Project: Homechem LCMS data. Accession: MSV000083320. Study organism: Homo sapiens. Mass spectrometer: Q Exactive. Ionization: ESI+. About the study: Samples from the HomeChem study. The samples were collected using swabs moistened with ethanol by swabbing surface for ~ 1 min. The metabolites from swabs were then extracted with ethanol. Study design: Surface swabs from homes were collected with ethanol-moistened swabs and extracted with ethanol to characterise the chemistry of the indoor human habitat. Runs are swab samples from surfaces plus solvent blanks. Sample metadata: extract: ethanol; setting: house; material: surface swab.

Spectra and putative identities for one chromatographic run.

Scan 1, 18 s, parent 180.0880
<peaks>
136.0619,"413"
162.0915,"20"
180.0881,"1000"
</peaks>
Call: Tentative composition C7H10N5O+.
Peak assignments: 180.0881 C7H10N5O+ (precursor) | 136.0619 C5H6N5+ (C2H4O lost)
Chance of each structure for C7H9N5O [M+H]+: 2-(6-aminopurin-9-yl)ethanol, Nc1ncnc2c1ncn2CCO, p=0.29 | 2-(6-imino-7H-purin-1-yl)ethanol, N=c1c2[nH]cnc2ncn1CCO, p=0.11 | none of these, p=0.60

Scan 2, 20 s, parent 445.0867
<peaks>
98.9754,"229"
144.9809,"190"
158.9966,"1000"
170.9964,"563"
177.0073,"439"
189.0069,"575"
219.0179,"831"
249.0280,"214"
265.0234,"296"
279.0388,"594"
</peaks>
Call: No confident match or formula.

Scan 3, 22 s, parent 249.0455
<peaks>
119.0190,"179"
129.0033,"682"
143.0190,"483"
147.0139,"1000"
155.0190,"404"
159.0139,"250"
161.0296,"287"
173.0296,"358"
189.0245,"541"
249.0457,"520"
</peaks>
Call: Not annotated.

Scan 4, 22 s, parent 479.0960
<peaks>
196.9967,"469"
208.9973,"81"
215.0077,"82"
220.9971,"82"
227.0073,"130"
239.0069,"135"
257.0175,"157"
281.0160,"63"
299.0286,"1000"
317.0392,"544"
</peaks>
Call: No confident match or formula.

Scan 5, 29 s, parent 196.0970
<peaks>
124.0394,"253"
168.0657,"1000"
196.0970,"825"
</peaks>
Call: Composition C10H14NO3+; not identified further.
Peak assignments: 196.0970 C10H14NO3+ (precursor) | 168.0657 C8H10NO3+ (C2H4 lost) | 124.0394 C6H6NO2+ (C4H8O lost)

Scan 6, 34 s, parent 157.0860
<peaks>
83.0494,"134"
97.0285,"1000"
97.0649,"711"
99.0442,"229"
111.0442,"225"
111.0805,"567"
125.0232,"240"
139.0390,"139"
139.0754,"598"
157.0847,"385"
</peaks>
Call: Composition C8H13O3+; not identified further.
Peak assignments: 157.0847 C8H13O3+ (precursor) | 139.0754 C8H11O2+ (H2O lost) | 111.0805 C7H11O+ (CH2O2 lost) | 111.0442 C6H7O2+ (C2H6O lost) | 99.0442 C5H7O2+ (C3H6O lost) | 97.0649 C6H9O+ (C2H4O2 lost) | 97.0285 C5H5O2+ (C3H8O lost) | 83.0494 C5H7O+ (C3H6O2 lost)

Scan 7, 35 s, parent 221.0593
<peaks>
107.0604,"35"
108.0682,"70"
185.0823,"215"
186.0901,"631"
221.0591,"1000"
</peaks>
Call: Likely formula C10H9ClN4 ([M+H]+, ion C10H10ClN4+).
Peak assignments: 221.0591 C10H10ClN4+ (precursor) | 186.0901 C10H10N4+• | 185.0823 C10H9N4+ (HCl lost) | 108.0682 C6H8N2+• | 107.0604 C6H7N2+
Chance of each structure for C10H9ClN4 [M+H]+: 4-N-(6-chloropyridazin-3-yl)benzene-1,4-diamine, Nc1ccc(Nc2ccc(Cl)nn2)cc1, p=0.29 | 4-N-(5-chloropyrimidin-2-yl)benzene-1,4-diamine, Nc1ccc(Nc2ncc(Cl)cn2)cc1, p=0.04 | Nc1ccc(Nc2nccc(Cl)n2)cc1 (in silico), p=0.03 | none of these, p=0.64

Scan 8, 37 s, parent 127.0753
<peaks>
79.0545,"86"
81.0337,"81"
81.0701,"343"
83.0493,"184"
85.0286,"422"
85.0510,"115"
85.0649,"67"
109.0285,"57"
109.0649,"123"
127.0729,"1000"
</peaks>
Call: No confident match or formula.

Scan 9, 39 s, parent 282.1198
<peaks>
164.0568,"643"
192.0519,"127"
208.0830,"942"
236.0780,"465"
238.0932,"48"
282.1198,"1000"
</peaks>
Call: Likely formula C11H15N5O4 ([M+H]+, ion C11H16N5O4+).
Peak assignments: 282.1198 C11H16N5O4+ (precursor) | 238.0932 C9H12N5O3+ (C2H4O lost) | 236.0780 C9H10N5O3+ (C2H6O lost) | 208.0830 C8H10N5O2+ (C3H6O2 lost) | 192.0519 C7H6N5O2+ (C4H10O2 lost) | 164.0568 C6H6N5O+

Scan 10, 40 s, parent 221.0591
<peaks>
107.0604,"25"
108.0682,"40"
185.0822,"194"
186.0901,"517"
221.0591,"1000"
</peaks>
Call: Composition C10H10ClN4+; not identified further.
Peak assignments: 221.0591 C10H10ClN4+ (precursor) | 186.0901 C10H10N4+• | 185.0822 C10H9N4+ (HCl lost) | 107.0604 C6H7N2+

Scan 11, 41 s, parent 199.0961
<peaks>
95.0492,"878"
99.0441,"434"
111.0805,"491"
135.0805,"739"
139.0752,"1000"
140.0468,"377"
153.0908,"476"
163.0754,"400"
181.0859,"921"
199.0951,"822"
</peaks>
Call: Unassigned.

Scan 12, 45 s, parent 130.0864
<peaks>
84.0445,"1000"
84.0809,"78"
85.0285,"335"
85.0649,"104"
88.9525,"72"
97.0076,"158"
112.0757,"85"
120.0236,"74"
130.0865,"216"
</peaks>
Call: Composition C6H12NO2+; not identified further.
Peak assignments: 130.0865 C6H12NO2+ (precursor) | 112.0757 C6H10NO+ (H2O lost) | 85.0649 C5H9O+ (CH3NO lost) | 85.0285 C4H5O2+ (C2H7N lost) | 84.0809 C5H10N+ (CH2O2 lost) | 84.0445 C4H6NO+ (C2H6O lost)

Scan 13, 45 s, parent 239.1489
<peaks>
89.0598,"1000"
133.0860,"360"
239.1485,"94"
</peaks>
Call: Composition C10H23O6+; not identified further. Possibly formed in the source.
Peak assignments: 239.1485 C10H23O6+ (precursor) | 133.0860 C6H13O3+ | 89.0598 C4H9O2+

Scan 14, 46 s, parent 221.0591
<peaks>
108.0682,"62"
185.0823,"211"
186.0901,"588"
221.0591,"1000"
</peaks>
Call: Likely formula C10H9ClN4 ([M+H]+, ion C10H10ClN4+).
Peak assignments: 221.0591 C10H10ClN4+ (precursor) | 186.0901 C10H10N4+• | 185.0823 C10H9N4+ (HCl lost) | 108.0682 C6H8N2+•
Chance of each structure for C10H9ClN4 [M+H]+: 4-N-(6-chloropyridazin-3-yl)benzene-1,4-diamine, Nc1ccc(Nc2ccc(Cl)nn2)cc1, p=0.29 | 4-N-(5-chloropyrimidin-2-yl)benzene-1,4-diamine, Nc1ccc(Nc2ncc(Cl)cn2)cc1, p=0.04 | Nc1ccc(Nc2nccc(Cl)n2)cc1 (in silico), p=0.03 | none of these, p=0.64

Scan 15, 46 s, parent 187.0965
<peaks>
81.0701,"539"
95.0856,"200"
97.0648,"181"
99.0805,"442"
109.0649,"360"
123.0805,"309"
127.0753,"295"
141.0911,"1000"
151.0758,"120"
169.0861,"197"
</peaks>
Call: Likely formula C9H14O4 ([M+H]+, ion C9H15O4+).
Peak assignments: 169.0861 C9H13O3+ (H2O lost) | 151.0758 C9H11O2+ (2 H2O lost) | 141.0911 C8H13O2+ (CH2O2 lost) | 127.0753 C7H11O2+ (C2H4O2 lost) | 123.0805 C8H11O+ (CH2O2 + H2O lost) | 109.0649 C7H9O+ (C2H6O3 lost) | 99.0805 C6H11O+ (C3H4O3 lost) | 97.0648 C6H9O+ (C3H6O3 lost) | 95.0856 C7H11+ (C2H4O4 lost) | 81.0701 C6H9+

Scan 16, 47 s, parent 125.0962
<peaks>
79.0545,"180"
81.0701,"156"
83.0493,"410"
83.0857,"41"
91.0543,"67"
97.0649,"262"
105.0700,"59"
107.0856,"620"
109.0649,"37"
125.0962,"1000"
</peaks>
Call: Composition C8H13O+; not identified further. Class: Organooxygen compounds.
Peak assignments: 109.0649 C7H9O+ (CH4 lost) | 107.0856 C8H11+ (H2O lost) | 97.0649 C6H9O+ (C2H4 lost) | 91.0543 C7H7+ (CH6O lost) | 83.0857 C6H11+ (C2H2O lost) | 83.0493 C5H7O+ (C3H6 lost) | 81.0701 C6H9+ (C2H4O lost) | 79.0545 C6H7+ (C2H6O lost)

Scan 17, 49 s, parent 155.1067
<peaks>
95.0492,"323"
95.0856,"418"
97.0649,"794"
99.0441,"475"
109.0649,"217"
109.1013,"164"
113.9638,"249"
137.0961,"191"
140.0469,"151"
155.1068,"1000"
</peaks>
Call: Likely formula C9H14O2 ([M+H]+, ion C9H15O2+).
Peak assignments: 155.1068 C9H15O2+ (precursor) | 137.0961 C9H13O+ (H2O lost) | 109.1013 C8H13+ (CH2O2 lost) | 109.0649 C7H9O+ (C2H6O lost) | 99.0441 C5H7O2+ (C4H8 lost) | 97.0649 C6H9O+ (C3H6O lost) | 95.0856 C7H11+ (C2H4O2 lost) | 95.0492 C6H7O+ (C3H8O lost)

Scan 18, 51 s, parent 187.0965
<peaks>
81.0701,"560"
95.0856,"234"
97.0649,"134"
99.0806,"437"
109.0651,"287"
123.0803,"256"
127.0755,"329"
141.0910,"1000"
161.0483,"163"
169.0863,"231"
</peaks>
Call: Likely formula C9H14O4 ([M+H]+, ion C9H15O4+).
Peak assignments: 169.0863 C9H13O3+ (H2O lost) | 141.0910 C8H13O2+ (CH2O2 lost) | 127.0755 C7H11O2+ (C2H4O2 lost) | 123.0803 C8H11O+ (CH2O2 + H2O lost) | 109.0651 C7H9O+ (C2H6O3 lost) | 99.0806 C6H11O+ (C3H4O3 lost) | 97.0649 C6H9O+ (C3H6O3 lost) | 95.0856 C7H11+ (C2H4O4 lost) | 81.0701 C6H9+

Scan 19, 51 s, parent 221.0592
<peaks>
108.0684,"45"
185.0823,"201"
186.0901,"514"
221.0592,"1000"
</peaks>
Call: Likely formula C10H9ClN4 ([M+H]+, ion C10H10ClN4+).
Peak assignments: 221.0592 C10H10ClN4+ (precursor) | 186.0901 C10H10N4+• | 185.0823 C10H9N4+ (HCl lost)
Chance of each structure for C10H9ClN4 [M+H]+: 4-N-(6-chloropyridazin-3-yl)benzene-1,4-diamine, Nc1ccc(Nc2ccc(Cl)nn2)cc1, p=0.29 | 4-N-(5-chloropyrimidin-2-yl)benzene-1,4-diamine, Nc1ccc(Nc2ncc(Cl)cn2)cc1, p=0.04 | Nc1ccc(Nc2nccc(Cl)n2)cc1 (in silico), p=0.03 | none of these, p=0.64

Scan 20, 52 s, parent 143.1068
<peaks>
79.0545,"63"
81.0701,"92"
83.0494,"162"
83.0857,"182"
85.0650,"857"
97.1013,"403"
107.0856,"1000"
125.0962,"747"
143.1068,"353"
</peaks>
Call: Likely formula C8H14O2 ([M+H]+, ion C8H15O2+).
Peak assignments: 143.1068 C8H15O2+ (precursor) | 107.0856 C8H11+ (2 H2O lost) | 97.1013 C7H13+ (CH2O2 lost) | 85.0650 C5H9O+ (C3H6O lost) | 83.0857 C6H11+ (C2H4O2 lost) | 83.0494 C5H7O+ (C3H8O lost) | 81.0701 C6H9+ (C2H6O2 lost) | 79.0545 C6H7+ (C2H8O2 lost)

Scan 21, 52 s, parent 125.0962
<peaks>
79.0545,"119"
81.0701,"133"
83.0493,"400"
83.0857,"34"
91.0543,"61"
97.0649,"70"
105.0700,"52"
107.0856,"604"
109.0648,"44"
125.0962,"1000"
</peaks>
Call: Composition C8H13O+; not identified further. Class: Organooxygen compounds.
Peak assignments: 109.0648 C7H9O+ (CH4 lost) | 107.0856 C8H11+ (H2O lost) | 97.0649 C6H9O+ (C2H4 lost) | 91.0543 C7H7+ (CH6O lost) | 83.0857 C6H11+ (C2H2O lost) | 83.0493 C5H7O+ (C3H6 lost) | 81.0701 C6H9+ (C2H4O lost) | 79.0545 C6H7+ (C2H6O lost)

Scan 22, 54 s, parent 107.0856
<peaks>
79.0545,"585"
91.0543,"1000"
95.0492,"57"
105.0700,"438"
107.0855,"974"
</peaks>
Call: Composition C8H11+; not identified further.
Peak assignments: 107.0855 C8H11+ (precursor) | 91.0543 C7H7+ (CH4 lost) | 79.0545 C6H7+ (C2H4 lost)
Chance of each structure for C8H12O [M+H-H2O]+: 2,5-dimethylcyclohexa-2,4-dien-1-ol, CC1=CC=C(C)C(O)C1, p=0.07 | 1,5-dimethylcyclohexa-2,4-dien-1-ol, CC1=CC=CC(C)(O)C1, p=0.06 | 1,4-dimethylcyclohexa-2,4-dien-1-ol, CC1=CCC(C)(O)C=C1, p=0.05 | none of these, p=0.82

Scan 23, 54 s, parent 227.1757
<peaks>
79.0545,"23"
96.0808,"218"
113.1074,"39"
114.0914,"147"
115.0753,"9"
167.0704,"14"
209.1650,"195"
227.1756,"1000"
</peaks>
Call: Composition C12H23N2O2+; not identified further.
Peak assignments: 227.1756 C12H23N2O2+ (precursor) | 209.1650 C12H21N2O+ (H2O lost) | 115.0753 C6H11O2+ | 114.0914 C6H12NO+ | 113.1074 C6H13N2+ | 96.0808 C6H10N+ | 79.0545 C6H7+

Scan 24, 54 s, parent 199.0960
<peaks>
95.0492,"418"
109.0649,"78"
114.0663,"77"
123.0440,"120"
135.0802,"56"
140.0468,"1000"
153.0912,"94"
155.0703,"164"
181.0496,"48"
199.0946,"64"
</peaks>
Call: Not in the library, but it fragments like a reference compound (COc1cc(O)c(C(C)=O)cc1OC) offset by +2.0157 = +H2. So [M+H]+ of C10H14O4. The link is tentative.
Peak assignments: 199.0946 C10H15O4+ (precursor) | 155.0703 C8H11O3+ (C2H4O lost) | 153.0912 C9H13O2+ (CH2O2 lost) | 140.0468 C7H8O3+• | 123.0440 C7H7O2+ (C3H8O2 lost) | 95.0492 C6H7O+

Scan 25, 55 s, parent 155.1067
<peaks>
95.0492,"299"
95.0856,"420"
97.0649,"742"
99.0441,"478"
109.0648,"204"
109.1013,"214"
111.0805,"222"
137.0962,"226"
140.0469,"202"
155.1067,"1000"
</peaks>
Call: Likely formula C9H14O2 ([M+H]+, ion C9H15O2+).
Peak assignments: 155.1067 C9H15O2+ (precursor) | 137.0962 C9H13O+ (H2O lost) | 111.0805 C7H11O+ (C2H4O lost) | 109.1013 C8H13+ (CH2O2 lost) | 109.0648 C7H9O+ (C2H6O lost) | 99.0441 C5H7O2+ (C4H8 lost) | 97.0649 C6H9O+ (C3H6O lost) | 95.0856 C7H11+ (C2H4O2 lost) | 95.0492 C6H7O+ (C3H8O lost)

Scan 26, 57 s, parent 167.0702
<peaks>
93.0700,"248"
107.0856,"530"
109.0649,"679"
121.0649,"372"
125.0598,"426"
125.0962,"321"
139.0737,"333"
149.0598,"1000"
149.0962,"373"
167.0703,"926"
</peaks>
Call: Composition C9H11O3+; not identified further.
Peak assignments: 167.0703 C9H11O3+ (precursor) | 149.0598 C9H9O2+ (H2O lost) | 125.0598 C7H9O2+ (C2H2O lost) | 121.0649 C8H9O+ (CH2O2 lost) | 109.0649 C7H9O+ (C2H2O2 lost) | 93.0700 C7H9+ (C2H2O3 lost)

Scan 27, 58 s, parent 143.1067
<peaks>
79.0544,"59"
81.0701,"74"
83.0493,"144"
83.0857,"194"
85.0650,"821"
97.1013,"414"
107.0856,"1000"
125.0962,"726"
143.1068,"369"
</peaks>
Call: Likely formula C8H14O2 ([M+H]+, ion C8H15O2+).
Peak assignments: 143.1068 C8H15O2+ (precursor) | 107.0856 C8H11+ (2 H2O lost) | 97.1013 C7H13+ (CH2O2 lost) | 85.0650 C5H9O+ (C3H6O lost) | 83.0857 C6H11+ (C2H4O2 lost) | 83.0493 C5H7O+ (C3H8O lost) | 81.0701 C6H9+ (C2H6O2 lost) | 79.0544 C6H7+ (C2H8O2 lost)

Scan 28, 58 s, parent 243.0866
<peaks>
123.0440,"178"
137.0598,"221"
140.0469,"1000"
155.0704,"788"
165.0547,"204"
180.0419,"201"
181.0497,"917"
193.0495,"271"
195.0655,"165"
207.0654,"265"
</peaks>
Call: Likely formula C11H14O6 ([M+H]+, ion C11H15O6+). Class: Organooxygen compounds.
Peak assignments: 207.0654 C11H11O4+ (2 H2O lost) | 195.0655 C10H11O4+ (CH4O2 lost) | 193.0495 C10H9O4+ (CH6O2 lost) | 181.0497 C9H9O4+ (C2H6O2 lost) | 180.0419 C9H8O4+• | 165.0547 C9H9O3+ (C2H6O3 lost) | 155.0704 C8H11O3+ (C3H4O3 lost) | 140.0469 C7H8O3+• | 137.0598 C8H9O2+ | 123.0440 C7H7O2+
Chance of each structure for C11H14O6 [M+H]+: 2,3-dihydroxy-1-(4-hydroxy-3,5-dimethoxyphenyl)propan-1-one, COc1cc(C(=O)C(O)CO)cc(OC)c1O, p=0.48 | methyl 2-hydroxy-2-(4-hydroxy-3,5-dimethoxyphenyl)acetate, COC(=O)C(O)c1cc(OC)c(O)c(OC)c1, p=0.04 | none of these, p=0.48

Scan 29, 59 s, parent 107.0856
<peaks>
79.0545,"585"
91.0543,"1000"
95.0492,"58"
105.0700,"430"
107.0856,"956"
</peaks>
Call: Composition C8H11+; not identified further.
Peak assignments: 107.0856 C8H11+ (precursor) | 91.0543 C7H7+ (CH4 lost) | 79.0545 C6H7+ (C2H4 lost)

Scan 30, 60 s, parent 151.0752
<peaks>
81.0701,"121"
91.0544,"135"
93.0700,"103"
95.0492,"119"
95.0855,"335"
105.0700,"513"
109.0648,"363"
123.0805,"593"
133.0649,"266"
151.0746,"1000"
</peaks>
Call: Composition C9H11O2+; not identified further.
Peak assignments: 151.0746 C9H11O2+ (precursor) | 133.0649 C9H9O+ (H2O lost) | 123.0805 C8H11O+ (CO lost) | 109.0648 C7H9O+ (C2H2O lost) | 105.0700 C8H9+ (CH2O2 lost) | 95.0855 C7H11+ (C2O2 lost) | 95.0492 C6H7O+ (C3H4O lost) | 93.0700 C7H9+ (C2H2O2 lost) | 91.0544 C7H7+ (C2H4O2 lost) | 81.0701 C6H9+ (C3H2O2 lost)

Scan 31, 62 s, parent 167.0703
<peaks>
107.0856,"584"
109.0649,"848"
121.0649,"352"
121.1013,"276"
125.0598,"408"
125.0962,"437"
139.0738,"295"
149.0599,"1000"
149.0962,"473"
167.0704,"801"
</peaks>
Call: Composition C9H11O3+; not identified further.
Peak assignments: 167.0704 C9H11O3+ (precursor) | 149.0599 C9H9O2+ (H2O lost) | 125.0598 C7H9O2+ (C2H2O lost) | 121.0649 C8H9O+ (CH2O2 lost) | 109.0649 C7H9O+ (C2H2O2 lost)

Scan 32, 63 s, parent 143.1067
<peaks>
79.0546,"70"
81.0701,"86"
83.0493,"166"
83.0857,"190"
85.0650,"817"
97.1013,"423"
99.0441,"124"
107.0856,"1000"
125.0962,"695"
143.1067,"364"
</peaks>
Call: Likely formula C8H14O2 ([M+H]+, ion C8H15O2+).
Peak assignments: 143.1067 C8H15O2+ (precursor) | 107.0856 C8H11+ (2 H2O lost) | 99.0441 C5H7O2+ (C3H8 lost) | 97.1013 C7H13+ (CH2O2 lost) | 85.0650 C5H9O+ (C3H6O lost) | 83.0857 C6H11+ (C2H4O2 lost) | 83.0493 C5H7O+ (C3H8O lost) | 81.0701 C6H9+ (C2H6O2 lost) | 79.0546 C6H7+ (C2H8O2 lost)

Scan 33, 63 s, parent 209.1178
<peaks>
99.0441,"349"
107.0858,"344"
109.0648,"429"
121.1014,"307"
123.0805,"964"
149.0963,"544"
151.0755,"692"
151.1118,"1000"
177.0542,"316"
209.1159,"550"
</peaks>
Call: Composition C12H17O3+; not identified further.
Peak assignments: 209.1159 C12H17O3+ (precursor) | 151.1118 C10H15O+ (C2H2O2 lost) | 151.0755 C9H11O2+ (C3H6O lost) | 149.0963 C10H13O+ (C2H4O2 lost) | 123.0805 C8H11O+ (C4H6O2 lost) | 109.0648 C7H9O+ | 107.0858 C8H11+ | 99.0441 C5H7O2+

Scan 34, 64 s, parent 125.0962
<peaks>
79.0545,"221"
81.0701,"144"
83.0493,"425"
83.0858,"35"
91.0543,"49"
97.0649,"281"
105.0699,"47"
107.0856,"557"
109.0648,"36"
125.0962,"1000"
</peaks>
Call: Composition C8H13O+; not identified further. Class: Organooxygen compounds.
Peak assignments: 109.0648 C7H9O+ (CH4 lost) | 107.0856 C8H11+ (H2O lost) | 97.0649 C6H9O+ (C2H4 lost) | 91.0543 C7H7+ (CH6O lost) | 83.0858 C6H11+ (C2H2O lost) | 83.0493 C5H7O+ (C3H6 lost) | 81.0701 C6H9+ (C2H4O lost) | 79.0545 C6H7+ (C2H6O lost)

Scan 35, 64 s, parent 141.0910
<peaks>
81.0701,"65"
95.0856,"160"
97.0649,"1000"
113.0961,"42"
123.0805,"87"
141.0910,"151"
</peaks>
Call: Composition C8H13O2+; not identified further.
Peak assignments: 141.0910 C8H13O2+ (precursor) | 123.0805 C8H11O+ (H2O lost) | 113.0961 C7H13O+ (CO lost) | 97.0649 C6H9O+ (C2H4O lost) | 95.0856 C7H11+ (CH2O2 lost) | 81.0701 C6H9+ (C2H4O2 lost)

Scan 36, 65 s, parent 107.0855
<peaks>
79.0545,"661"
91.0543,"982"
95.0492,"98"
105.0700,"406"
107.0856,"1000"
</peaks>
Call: Composition C8H11+; not identified further. Possibly formed in the source.
Peak assignments: 107.0856 C8H11+ (precursor) | 91.0543 C7H7+ (CH4 lost) | 79.0545 C6H7+ (C2H4 lost)

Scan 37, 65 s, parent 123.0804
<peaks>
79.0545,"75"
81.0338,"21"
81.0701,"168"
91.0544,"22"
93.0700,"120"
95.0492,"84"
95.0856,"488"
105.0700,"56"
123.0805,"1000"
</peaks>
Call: Composition C8H11O+; not identified further.
Peak assignments: 123.0805 C8H11O+ (precursor) | 105.0700 C8H9+ (H2O lost) | 95.0856 C7H11+ (CO lost) | 95.0492 C6H7O+ (C2H4 lost) | 93.0700 C7H9+ (CH2O lost) | 91.0544 C7H7+ (CH4O lost) | 81.0701 C6H9+ (C2H2O lost) | 81.0338 C5H5O+ (C3H6 lost) | 79.0545 C6H7+ (C2H4O lost)

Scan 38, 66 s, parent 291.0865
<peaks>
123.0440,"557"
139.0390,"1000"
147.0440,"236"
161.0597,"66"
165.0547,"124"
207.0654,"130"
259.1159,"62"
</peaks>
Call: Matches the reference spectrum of epicatechin. Formula C15H14O6, ion [M+H]+, structure Oc1cc(O)c2c(c1)OC(c1ccc(O)c(O)c1)C(O)C2. The spectrum does not separate it from 3`,4,4`,5,7-Pentahydroxyflavan (Oc1cc(O)c2c(c1)OC(c1ccc(O)c(O)c1)CC2O).
Peak assignments: 207.0654 C11H11O4+ (C4H4O2 lost) | 165.0547 C9H9O3+ | 161.0597 C10H9O2+ | 147.0440 C9H7O2+ | 139.0390 C7H7O3+ | 123.0440 C7H7O2+
